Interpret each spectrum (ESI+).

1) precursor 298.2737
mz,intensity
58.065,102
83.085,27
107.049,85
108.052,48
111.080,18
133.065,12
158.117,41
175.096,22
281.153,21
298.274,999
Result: Ion formula C18H36NO2+; adduct and structure open. RT 296 s.

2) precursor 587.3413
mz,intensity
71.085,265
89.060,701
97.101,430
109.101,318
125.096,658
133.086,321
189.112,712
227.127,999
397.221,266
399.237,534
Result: Best ion formula, uncertain: C30H51O11+. This ion alone may not settle the call. RT 367 s.

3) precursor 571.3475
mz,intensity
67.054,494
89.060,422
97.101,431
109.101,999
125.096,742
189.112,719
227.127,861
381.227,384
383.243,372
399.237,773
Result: Ion formula C30H51O10+; adduct and structure open. RT 394 s.

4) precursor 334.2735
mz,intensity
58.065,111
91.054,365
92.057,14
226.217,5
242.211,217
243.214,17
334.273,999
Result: Ion C21H36NO2+, likely [M]+ of C21H36NO2; structure open. Likely class: Benzene and substituted derivatives. RT 277 s.
Structure candidates for C21H36NO2 [M]+, most likely first: C[N+](C)(CCCCCCCCCCCC(=O)O)Cc1ccccc1 (in silico), p=0.20; none of these, p=0.80

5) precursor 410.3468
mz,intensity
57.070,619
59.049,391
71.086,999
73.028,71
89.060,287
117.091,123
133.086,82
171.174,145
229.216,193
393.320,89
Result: Ion C21H48NO6+, likely [M+NH4]+ of C21H44O6; structure open. Likely class: Organooxygen compounds. RT 409 s.
Structure candidates for C21H44O6 [M+NH4]+, most likely first: CCCCCCCCOCC(C)OCC(C)OCC(C)OCCOCCO (in silico), p=0.11; none of these, p=0.89

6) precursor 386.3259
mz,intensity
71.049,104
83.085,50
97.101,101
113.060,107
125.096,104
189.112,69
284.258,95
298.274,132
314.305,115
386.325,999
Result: Assigned ions: 314.305 C19H40NO2+, 298.274 C18H36NO2+. Best ion formula, uncertain: C22H44NO4+. RT 328 s.

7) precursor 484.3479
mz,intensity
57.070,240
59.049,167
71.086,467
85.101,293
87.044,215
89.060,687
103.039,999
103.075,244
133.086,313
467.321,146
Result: Ion C23H50NO9+, likely [M+NH4]+ of C23H46O9; structure open. RT 371 s.
Structure candidates for C23H46O9 [M+NH4]+, most likely first: CCCCCCCCCOCCOCCOCCOCCOCCOCCOCC(=O)O (in silico), p=0.18; none of these, p=0.82

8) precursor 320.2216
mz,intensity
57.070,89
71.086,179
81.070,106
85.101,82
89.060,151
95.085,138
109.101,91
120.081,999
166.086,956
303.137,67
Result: Tentative: Phe-C10:0 (C19H29NO3, [M+H]+), C(CCCCCCC)CC(=O)NC(Cc1ccccc1)C(=O)O, or a close isomer. RT 379 s.

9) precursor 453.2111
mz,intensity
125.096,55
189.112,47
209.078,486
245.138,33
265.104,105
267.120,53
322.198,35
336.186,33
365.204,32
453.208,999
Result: Unassigned. RT 272 s.

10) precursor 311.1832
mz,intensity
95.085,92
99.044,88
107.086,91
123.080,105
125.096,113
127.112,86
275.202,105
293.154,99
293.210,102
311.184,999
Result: Ion C15H28NaO5+, likely [M+Na]+ of C15H28O5; structure open. This ion alone may not settle the call. RT 290 s.

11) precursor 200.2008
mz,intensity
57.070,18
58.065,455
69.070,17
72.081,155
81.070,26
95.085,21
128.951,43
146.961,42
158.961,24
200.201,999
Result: Fragment formulas: 95.085 C7H11+, 81.070 C6H9+, 72.081 C4H10N+, 58.065 C3H8N+, 57.070 C4H9+. Ion formula C12H26NO+; adduct and structure open. RT 257 s.

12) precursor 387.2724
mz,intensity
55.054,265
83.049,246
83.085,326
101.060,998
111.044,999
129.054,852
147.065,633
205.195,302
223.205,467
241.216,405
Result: Ion C21H39O6+, likely [M+H]+ of C21H38O6; structure open. Likely class: Fatty Acyls. RT 396 s.

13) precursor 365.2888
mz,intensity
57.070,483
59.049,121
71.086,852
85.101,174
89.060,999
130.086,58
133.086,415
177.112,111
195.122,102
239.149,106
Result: Ion C19H41O6+, likely [M+H]+ of C19H40O6; structure open. Likely class: Organooxygen compounds. RT 365 s.
Structure candidates for C19H40O6 [M+H]+, most likely first: 3,6,9,12,15-Pentaoxatetracosan-1-ol, CCCCCCCCCOCCOCCOCCOCCOCCO, p=0.30; CC(C)CCCCCCOCCOCCOCCOCCOCCO, p=0.12; CCCCCC(C)CCOCCOCCOCCOCCOCCO, p=0.04; CCC(C)CCCCCOCCOCCOCCOCCOCCO, p=0.04; none of these, p=0.50

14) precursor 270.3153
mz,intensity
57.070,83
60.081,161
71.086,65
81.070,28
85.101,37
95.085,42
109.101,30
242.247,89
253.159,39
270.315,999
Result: Ion formula C18H40N+; adduct and structure open. Likely class: Organonitrogen compounds. May be an in-source fragment. RT 378 s.

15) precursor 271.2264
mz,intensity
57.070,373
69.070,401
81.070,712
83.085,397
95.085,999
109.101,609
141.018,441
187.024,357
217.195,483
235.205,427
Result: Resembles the [M+H]+ spectrum of 8-hydroxy-8-(3-octyloxiran-2-yl)octanoic acid (CCCCCCCCC1OC1C(O)CCCCCCC(=O)O, m/z 315.2530); the precursor differs by -C2H4O. Formula C16H30O3, [M+H]+. The scaffold is a hypothesis. RT 417 s.

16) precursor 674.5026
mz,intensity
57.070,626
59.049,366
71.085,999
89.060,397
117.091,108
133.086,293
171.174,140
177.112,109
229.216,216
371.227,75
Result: Ion C33H72NO12+, likely [M+NH4]+ of C33H68O12; structure open. Likely class: Organooxygen compounds. RT 405 s.
Structure candidates for C33H68O12 [M+NH4]+, most likely first: CCCCCCCCOCC(C)OCC(C)OCC(C)OCCOCCOCCOCCOCCOCCOCCOCCO (in silico), p=0.21; CCCCCCCCCCCOCCOCCOCCOCCOCCOCCOCCOCCOCCOCCOCCO, p=0.04; none of these, p=0.75

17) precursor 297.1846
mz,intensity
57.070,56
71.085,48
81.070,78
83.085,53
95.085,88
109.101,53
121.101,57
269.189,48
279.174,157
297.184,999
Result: Ion formula C20H25O2+; adduct and structure open. RT 377 s.

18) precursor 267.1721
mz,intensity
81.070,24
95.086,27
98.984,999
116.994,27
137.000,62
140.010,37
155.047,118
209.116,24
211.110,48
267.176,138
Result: C12H27O4P, [M+H]+: Tributyl phosphate or an isomer (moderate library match). CCCCOP(=O)(OCCCC)OCCCC. Class: Organic acids and derivatives > Organic phosphoric acids and derivatives. RT 384 s.

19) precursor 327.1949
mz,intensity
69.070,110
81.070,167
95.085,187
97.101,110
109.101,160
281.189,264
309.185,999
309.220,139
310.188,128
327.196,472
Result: Ion formula C21H27O3+; adduct and structure open. RT 393 s.

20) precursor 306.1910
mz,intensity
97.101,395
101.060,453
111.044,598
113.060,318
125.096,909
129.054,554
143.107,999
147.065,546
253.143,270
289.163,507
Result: Ion formula C14H28NO6+; adduct and structure open. RT 264 s.

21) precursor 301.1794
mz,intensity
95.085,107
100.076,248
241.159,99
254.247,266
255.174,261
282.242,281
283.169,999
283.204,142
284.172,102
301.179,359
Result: Ion formula C19H25O3+; adduct and structure open. RT 379 s.

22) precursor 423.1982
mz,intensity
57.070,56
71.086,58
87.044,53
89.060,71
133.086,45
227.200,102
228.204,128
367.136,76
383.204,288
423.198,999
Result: Ion C20H32NaO8+, likely [M+Na]+ of C20H32O8; structure open. Likely class: Carboxylic acids and derivatives. This ion alone may not settle the call. RT 417 s.

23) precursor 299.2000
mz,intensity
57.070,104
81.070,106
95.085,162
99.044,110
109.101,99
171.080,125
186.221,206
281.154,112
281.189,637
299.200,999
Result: Fragment formulas: 281.189 C20H25O+, 171.080 C12H11O+, 95.085 C7H11+. Ion formula C20H27O2+; adduct and structure open. RT 394 s.

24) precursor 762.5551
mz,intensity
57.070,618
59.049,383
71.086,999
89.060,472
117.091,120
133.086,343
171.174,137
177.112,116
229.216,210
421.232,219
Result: Ion C37H80NO14+, likely [M+NH4]+ of C37H76O14; structure open. Likely class: Organooxygen compounds. RT 404 s.
Structure candidates for C37H76O14 [M+NH4]+, most likely first: CCCCCCCCOCC(C)OCC(C)OCC(C)OCCOCCOCCOCCOCCOCCOCCOCCOCCOCCO (in silico), p=0.19; CCCCCCCCCCCOCCOCCOCCOCCOCCOCCOCCOCCOCCOCCOCCOCCOCCO, p=0.08; none of these, p=0.73

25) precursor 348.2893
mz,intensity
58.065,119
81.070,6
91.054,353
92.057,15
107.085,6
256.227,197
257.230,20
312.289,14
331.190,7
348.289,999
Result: Peaks explained: 256.227 C15H30NO2+, 91.054 C7H7+, 58.065 C3H8N+. Ion formula C22H38NO2+; adduct and structure open. RT 296 s.

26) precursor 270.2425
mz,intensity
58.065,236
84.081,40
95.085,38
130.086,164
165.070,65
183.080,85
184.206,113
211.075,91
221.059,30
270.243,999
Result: Assigned ions: 184.206 C12H26N+, 130.086 C6H12NO2+, 84.081 C5H10N+, 58.065 C3H8N+. Ion formula C16H32NO2+; adduct and structure open. RT 283 s.

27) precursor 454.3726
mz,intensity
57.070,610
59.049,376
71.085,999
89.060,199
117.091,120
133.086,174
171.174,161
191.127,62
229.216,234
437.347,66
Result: Fragment formulas: 71.085 C5H11+, 57.070 C4H9+. Ion C23H52NO7+, likely [M+NH4]+ of C23H48O7; structure open. Likely class: Organooxygen compounds. RT 407 s.
Structure candidates for C23H48O7 [M+NH4]+, most likely first: CCCCCCCCOCC(C)OCC(C)OCC(C)OCCOCCOCCO (in silico), p=0.18; none of these, p=0.82

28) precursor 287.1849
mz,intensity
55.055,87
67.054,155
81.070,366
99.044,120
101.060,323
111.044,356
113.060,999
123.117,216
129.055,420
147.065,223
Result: Ion formula C15H27O5+; adduct and structure open. RT 307 s.

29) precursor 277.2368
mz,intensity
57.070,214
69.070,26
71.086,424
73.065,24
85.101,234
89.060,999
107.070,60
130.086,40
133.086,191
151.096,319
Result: Ion formula C15H33O4+; adduct and structure open. Likely class: Organooxygen compounds. RT 364 s.

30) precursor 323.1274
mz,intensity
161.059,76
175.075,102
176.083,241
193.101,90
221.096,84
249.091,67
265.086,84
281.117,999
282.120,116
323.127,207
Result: Ion formula C20H19O4+; adduct and structure open. RT 281 s.

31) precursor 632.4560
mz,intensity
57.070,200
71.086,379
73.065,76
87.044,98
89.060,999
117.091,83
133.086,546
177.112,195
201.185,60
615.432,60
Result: Ion formula C30H66NO12+; adduct and structure open. Likely class: Organooxygen compounds. RT 347 s.

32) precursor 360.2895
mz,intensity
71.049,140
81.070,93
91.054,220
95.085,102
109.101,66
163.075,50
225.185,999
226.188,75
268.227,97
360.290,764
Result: Ion formula C23H38NO2+; adduct and structure open. Likely class: Benzene and substituted derivatives. RT 318 s.

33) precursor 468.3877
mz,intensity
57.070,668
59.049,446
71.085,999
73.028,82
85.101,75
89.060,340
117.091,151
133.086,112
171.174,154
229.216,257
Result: Ion C24H54NO7+, likely [M+NH4]+ of C24H50O7; structure open. Likely class: Organooxygen compounds. RT 428 s.
Structure candidates for C24H50O7 [M+NH4]+, most likely first: CCCCCCCCOCC(C)OCC(C)OCC(C)OCC(C)OCCOCCO (in silico), p=0.11; CCCCC(CC)COCC(C)OCC(C)OCC(C)OCC(C)OCCOCCO (in silico), p=0.03; none of these, p=0.86

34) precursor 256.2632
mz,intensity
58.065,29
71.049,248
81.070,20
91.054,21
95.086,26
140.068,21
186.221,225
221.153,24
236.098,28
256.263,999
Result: Ion formula C16H34NO+; adduct and structure open. RT 294 s.

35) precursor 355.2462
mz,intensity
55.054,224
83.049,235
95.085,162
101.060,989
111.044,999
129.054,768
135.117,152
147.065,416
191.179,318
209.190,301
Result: Ion formula C20H35O5+; adduct and structure open. RT 378 s.

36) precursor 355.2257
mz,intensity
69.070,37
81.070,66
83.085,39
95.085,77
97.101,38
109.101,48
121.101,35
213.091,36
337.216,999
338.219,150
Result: Assigned ions: 337.216 C23H29O2+, 109.101 C8H13+, 95.085 C7H11+, 81.070 C6H9+. Ion formula C23H31O3+; adduct and structure open. RT 420 s.

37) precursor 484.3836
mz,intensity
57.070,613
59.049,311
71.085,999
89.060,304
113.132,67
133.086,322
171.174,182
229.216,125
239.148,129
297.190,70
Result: Ion C24H54NO8+, likely [M+NH4]+ of C24H50O8; structure open. Likely class: Organooxygen compounds. RT 386 s.
Structure candidates for C24H50O8 [M+NH4]+, most likely first: CCCCCCCCOCC(C)OCC(C)OCCOCCOCCOCCOCCO (in silico), p=0.13; CCCCC(CC)COCC(C)OCC(C)OCCOCCOCCOCCOCCO (in silico), p=0.03; none of these, p=0.84

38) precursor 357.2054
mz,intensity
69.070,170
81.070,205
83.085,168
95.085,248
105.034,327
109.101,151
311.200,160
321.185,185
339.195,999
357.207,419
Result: Ion formula C22H29O4+; adduct and structure open. RT 358 s.

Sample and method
Source given for the study: built environment
Instrument: Q Exactive
Sample: extract: 50% ethanol; method: C18 positive ESI Q Exactive Plus; setting: office building; surface location: water_fountain; material: metal surface swab
Study: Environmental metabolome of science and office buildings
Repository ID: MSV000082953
